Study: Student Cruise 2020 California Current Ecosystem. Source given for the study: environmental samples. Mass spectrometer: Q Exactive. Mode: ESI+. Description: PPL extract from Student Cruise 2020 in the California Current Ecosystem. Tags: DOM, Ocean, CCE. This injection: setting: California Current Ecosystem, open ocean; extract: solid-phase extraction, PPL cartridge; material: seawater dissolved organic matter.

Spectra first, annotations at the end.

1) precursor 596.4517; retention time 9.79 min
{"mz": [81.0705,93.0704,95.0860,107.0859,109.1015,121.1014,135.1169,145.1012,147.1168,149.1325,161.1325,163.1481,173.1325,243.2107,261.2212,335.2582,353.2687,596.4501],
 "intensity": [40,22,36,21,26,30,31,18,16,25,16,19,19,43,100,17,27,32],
 "annotation": ["C6H9+","C7H9+","C7H11+","C8H11+","C8H13+","C9H13+","C10H15+","C11H13+","C11H15+","C11H17+","C12H17+","C12H19+","C13H17+","C18H27+","C18H29O+","C21H35O3+","C21H37O4+","precursor"]}
2) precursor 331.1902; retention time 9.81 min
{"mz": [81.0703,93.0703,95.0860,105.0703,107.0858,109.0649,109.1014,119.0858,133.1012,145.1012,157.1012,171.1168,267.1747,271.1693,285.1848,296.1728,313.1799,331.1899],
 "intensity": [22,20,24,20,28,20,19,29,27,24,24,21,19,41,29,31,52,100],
 "annotation": ["C6H9+","C7H9+","C7H11+","C8H9+","C8H11+","C7H9O+","C8H13+","C9H11+","C10H13+","C11H13+","C12H13+","C13H15+","C19H23O+ (CH2O2 + H2O lost)","C18H23O2+ (C2H4O2 lost)","C19H25O2+ (CH2O2 lost)","","C20H25O3+ (H2O lost)","precursor"]}
3) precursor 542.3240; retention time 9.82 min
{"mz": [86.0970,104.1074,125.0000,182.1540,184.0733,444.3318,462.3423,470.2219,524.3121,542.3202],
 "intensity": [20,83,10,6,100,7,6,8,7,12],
 "annotation": ["C5H12N+","C5H14NO+","C2H6O4P+","C11H20NO+","C5H15NO4P+","","","","","precursor"]}
4) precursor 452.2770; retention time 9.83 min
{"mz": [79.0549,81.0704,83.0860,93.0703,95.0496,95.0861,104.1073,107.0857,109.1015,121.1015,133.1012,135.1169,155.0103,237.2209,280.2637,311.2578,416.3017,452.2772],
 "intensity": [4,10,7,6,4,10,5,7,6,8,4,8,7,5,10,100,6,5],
 "annotation": ["C6H7+","C6H9+","C6H11+","C7H9+","C6H7O+","C7H11+","","C8H11+","C8H13+","C9H13+","C10H13+","C10H15+","C3H8O5P+","","C18H34NO+","","","precursor"]}
5) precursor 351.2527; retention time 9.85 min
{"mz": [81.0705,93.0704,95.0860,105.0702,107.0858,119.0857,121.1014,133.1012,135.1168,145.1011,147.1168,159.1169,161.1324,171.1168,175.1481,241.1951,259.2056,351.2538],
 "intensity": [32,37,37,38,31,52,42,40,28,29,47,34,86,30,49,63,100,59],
 "annotation": ["C6H9+","C7H9+","C7H11+","C8H9+","C8H11+","C9H11+","C9H13+","C10H13+","C10H15+","C11H13+","C11H15+","C12H15+","C12H17+","C13H15+","C13H19+","C18H25+","C18H27O+ (C3H8O3 lost)","precursor"]}
6) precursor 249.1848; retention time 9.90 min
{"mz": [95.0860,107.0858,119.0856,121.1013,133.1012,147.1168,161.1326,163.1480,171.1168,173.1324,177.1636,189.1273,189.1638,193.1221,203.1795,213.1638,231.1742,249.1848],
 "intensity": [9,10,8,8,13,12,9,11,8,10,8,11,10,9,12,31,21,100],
 "annotation": ["C7H11+","C8H11+","C9H11+","C9H13+","C10H13+","C11H15+","C12H17+ (C4H8O2 lost)","C12H19+ (C4H6O2 lost)","C13H15+ (C3H10O2 lost)","C13H17+ (C3H8O2 lost)","C13H21+ (C3H4O2 lost)","C13H17O+ (C3H8O lost)","C14H21+ (C2H4O2 lost)","C12H17O2+ (C4H8 lost)","C15H23+ (CH2O2 lost)","C16H21+ (2 H2O lost)","C16H23O+ (H2O lost)","precursor"]}
7) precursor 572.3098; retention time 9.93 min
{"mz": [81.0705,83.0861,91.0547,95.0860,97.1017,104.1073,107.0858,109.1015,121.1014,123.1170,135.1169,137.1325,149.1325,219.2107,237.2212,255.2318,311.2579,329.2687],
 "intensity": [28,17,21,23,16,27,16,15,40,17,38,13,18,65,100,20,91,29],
 "annotation": ["C6H9+","C6H11+","C7H7+","C7H11+","C7H13+","","C8H11+","C8H13+","C9H13+","C9H15+","C10H15+","C10H17+","C11H17+","C16H27+","C16H29O+","C16H31O2+","","C19H37O4+"]}
8) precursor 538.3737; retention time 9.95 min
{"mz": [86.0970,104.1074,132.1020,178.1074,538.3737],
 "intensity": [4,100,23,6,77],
 "annotation": ["C5H12N+","C5H14NO+","C6H14NO2+","C7H16NO4+","precursor"]}
9) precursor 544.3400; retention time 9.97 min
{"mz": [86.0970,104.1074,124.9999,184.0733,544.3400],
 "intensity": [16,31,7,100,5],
 "annotation": ["C5H12N+","C5H14NO+","C2H6O4P+","C5H15NO4P+","precursor"]}
10) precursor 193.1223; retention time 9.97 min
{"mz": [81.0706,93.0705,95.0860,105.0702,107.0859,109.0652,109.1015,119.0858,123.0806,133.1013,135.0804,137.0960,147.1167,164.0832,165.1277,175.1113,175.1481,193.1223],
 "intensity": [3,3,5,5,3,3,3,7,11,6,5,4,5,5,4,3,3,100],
 "annotation": ["C6H9+","C7H9+","C7H11+ (C5H6O2 lost)","C8H9+ (C4H8O2 lost)","C8H11+ (C4H6O2 lost)","C7H9O+ (C5H8O lost)","C8H13+ (C4H4O2 lost)","C9H11+ (C3H6O2 lost)","C8H11O+ (C4H6O lost)","C10H13+ (C2H4O2 lost)","C9H11O+ (C3H6O lost)","C9H13O+ (C3H4O lost)","C11H15+ (CH2O2 lost)","C10H12O2+•","C11H17O+ (CO lost)","C12H15O+ (H2O lost)","","precursor"]}
11) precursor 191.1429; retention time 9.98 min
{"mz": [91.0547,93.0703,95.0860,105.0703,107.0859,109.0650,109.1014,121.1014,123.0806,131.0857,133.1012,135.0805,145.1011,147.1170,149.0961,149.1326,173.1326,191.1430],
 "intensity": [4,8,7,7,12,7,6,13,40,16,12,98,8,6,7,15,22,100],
 "annotation": ["C7H7+","C7H9+ (C6H10O lost)","C7H11+ (C6H8O lost)","C8H9+ (C5H10O lost)","C8H11+ (C5H8O lost)","C7H9O+ (C6H10 lost)","C8H13+ (C5H6O lost)","C9H13+ (C4H6O lost)","C8H11O+ (C5H8 lost)","C10H11+ (C3H8O lost)","C10H13+ (C3H6O lost)","C9H11O+ (C4H8 lost)","C11H13+ (C2H6O lost)","C11H15+ (C2H4O lost)","C10H13O+ (C3H6 lost)","C11H17+ (C2H2O lost)","C13H17+ (H2O lost)","precursor"]}
12) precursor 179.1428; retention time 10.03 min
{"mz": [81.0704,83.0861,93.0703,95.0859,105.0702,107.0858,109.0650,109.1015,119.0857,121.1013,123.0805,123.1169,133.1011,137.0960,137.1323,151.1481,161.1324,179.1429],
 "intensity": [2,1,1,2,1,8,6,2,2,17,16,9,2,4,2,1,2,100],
 "annotation": ["C6H9+ (C6H10O lost)","C6H11+ (C6H8O lost)","C7H9+ (C5H10O lost)","C7H11+ (C5H8O lost)","C8H9+ (C4H10O lost)","C8H11+ (C4H8O lost)","C7H9O+ (C5H10 lost)","C8H13+ (C4H6O lost)","C9H11+ (C3H8O lost)","C9H13+ (C3H6O lost)","C8H11O+ (C4H8 lost)","C9H15+ (C3H4O lost)","C10H13+ (C2H6O lost)","C9H13O+ (C3H6 lost)","C10H17+ (C2H2O lost)","C11H19+ (CO lost)","C12H17+ (H2O lost)","precursor"]}
13) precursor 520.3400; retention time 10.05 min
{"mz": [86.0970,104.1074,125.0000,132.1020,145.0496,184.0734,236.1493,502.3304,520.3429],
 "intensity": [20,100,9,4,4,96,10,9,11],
 "annotation": ["C5H12N+","C5H14NO+","C2H6O4P+","C6H14NO2+","C6H9O4+","C5H15NO4P+","","C26H49NO6P+ (H2O lost)","precursor"]}
14) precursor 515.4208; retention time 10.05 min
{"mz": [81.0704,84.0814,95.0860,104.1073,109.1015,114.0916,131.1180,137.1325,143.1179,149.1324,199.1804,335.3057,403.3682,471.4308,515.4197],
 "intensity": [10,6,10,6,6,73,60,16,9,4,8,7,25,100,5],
 "annotation": ["C6H9+","C5H10N+","C7H11+","C5H14NO+","C8H13+","C6H12NO+","C6H15N2O+","C10H17+","C7H15N2O+","C11H17+","C11H23N2O+","C21H39N2O+","","C31H55N2O+ (CO2 lost)","precursor"]}
15) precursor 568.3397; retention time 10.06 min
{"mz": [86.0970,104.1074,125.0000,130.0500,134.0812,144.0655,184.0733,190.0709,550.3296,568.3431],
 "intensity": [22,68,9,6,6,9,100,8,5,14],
 "annotation": ["C5H12N+","C5H14NO+","C2H6O4P+","C5H8NO3+","C5H12NO3+","C6H10NO3+","C5H15NO4P+","","C30H49NO6P+ (H2O lost)","precursor"]}
16) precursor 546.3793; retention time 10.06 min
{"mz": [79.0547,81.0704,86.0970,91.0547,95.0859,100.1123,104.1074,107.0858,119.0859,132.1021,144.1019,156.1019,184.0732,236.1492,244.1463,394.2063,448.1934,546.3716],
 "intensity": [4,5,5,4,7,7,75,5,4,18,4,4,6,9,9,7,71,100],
 "annotation": ["C6H7+","C6H9+","","C7H7+","C7H11+","C6H14N+","","C8H11+","C9H11+","C6H14NO2+","C7H14NO2+","C8H14NO2+","","C10H22NO5+","C16H20O2+•","","",""]}
17) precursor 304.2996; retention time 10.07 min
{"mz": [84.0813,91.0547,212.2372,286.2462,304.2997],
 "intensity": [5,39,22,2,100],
 "annotation": ["C5H10N+","C7H7+","C14H30N+ (C7H8 lost)","","precursor"]}
18) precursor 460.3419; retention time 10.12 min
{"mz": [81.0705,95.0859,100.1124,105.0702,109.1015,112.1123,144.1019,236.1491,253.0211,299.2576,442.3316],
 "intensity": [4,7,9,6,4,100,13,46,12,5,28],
 "annotation": ["C6H9+","C7H11+","C6H14N+","C8H9+","C8H13+","C7H14N+","C7H14NO2+","","","","C28H44NO3+ (H2O lost)"]}
19) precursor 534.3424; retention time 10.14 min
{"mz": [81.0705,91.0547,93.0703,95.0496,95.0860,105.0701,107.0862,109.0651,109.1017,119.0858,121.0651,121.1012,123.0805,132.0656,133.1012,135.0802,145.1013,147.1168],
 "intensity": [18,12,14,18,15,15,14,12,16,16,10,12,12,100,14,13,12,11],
 "annotation": ["C6H9+","C7H7+","C7H9+","C6H7O+","C7H11+","C8H9+","C8H11+","C7H9O+","C8H13+","C9H11+","C8H9O+","C9H13+","C8H11O+","C5H10NO3+","C10H13+","C9H11O+","C11H13+","C11H15+"]}
20) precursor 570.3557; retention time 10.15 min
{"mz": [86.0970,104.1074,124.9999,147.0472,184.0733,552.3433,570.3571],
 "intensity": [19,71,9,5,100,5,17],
 "annotation": ["C5H12N+","C5H14NO+","C2H6O4P+","","C5H15NO4P+","","precursor"]}

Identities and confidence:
1 (596.4517): Ion formula C34H62NO7+; adduct and structure open.
2 (331.1902): Ion formula C20H27O4+; adduct and structure open.
3 (542.3240): [M+H]+ of LPC 20:5, C28H48NO7P (rule-based lipid annotation). Double-bond position and branching are not determined.
4 (452.2770): lysophosphatidylethanolamine; LPE 16:1; C21H42NO7P; [M+H]+.
5 (351.2527): Ion formula C21H35O4+; adduct and structure open.
6 (249.1848): Ion formula C16H25O2+; adduct and structure open.
7 (572.3098): Ion formula C25H50NO11S+; adduct and structure open. Likely class: Glycerolipids.
8 (538.3737): Tentative composition C30H52NO7+. Another ion of the same compound would help confirm this.
9 (544.3400): [M+H]+ of LPC 20:4, C28H50NO7P (rule-based lipid annotation).
10 (193.1223): Ion formula C12H17O2+; adduct and structure open.
11 (191.1429): Ion formula C13H19O+; adduct and structure open.
12 (179.1428): Ion C12H19O+, likely [M+H]+ of C12H18O; structure open.
13 (520.3400): LPC 18:2, C26H50NO7P, [M+H]+; lysophosphatidylcholine by its class-specific fragments. Double-bond position and branching are not determined.
14 (515.4208): Ion C32H55N2O3+, likely [M+H]+ of C32H54N2O3; structure open.
15 (568.3397): Level 3: LPC 22:6 | C30H50NO7P | [M+H]+. The chain is known only by its carbons and double bonds.
16 (546.3793): Lipid: LDGTS 22:6 (C32H51NO6, [M+H]+).
17 (304.2996): Benzododecinium, CCCCCCCCCCCC[N+](C)(C)Cc1ccccc1 or a close isomer (C21H38N, [M]+). Likely class: Benzene and substituted derivatives.
Structure candidates for C21H38N [M]+, most likely first: Benzododecinium, CCCCCCCCCCCC[N+](C)(C)Cc1ccccc1, p=97%; other, p=3%
18 (460.3419): Ion formula C28H46NO4+; adduct and structure open.
19 (534.3424): Ion formula C30H48NO7+; adduct and structure open.
20 (570.3557): [M+H]+ of LPC 22:5, C30H52NO7P (rule-based lipid annotation).
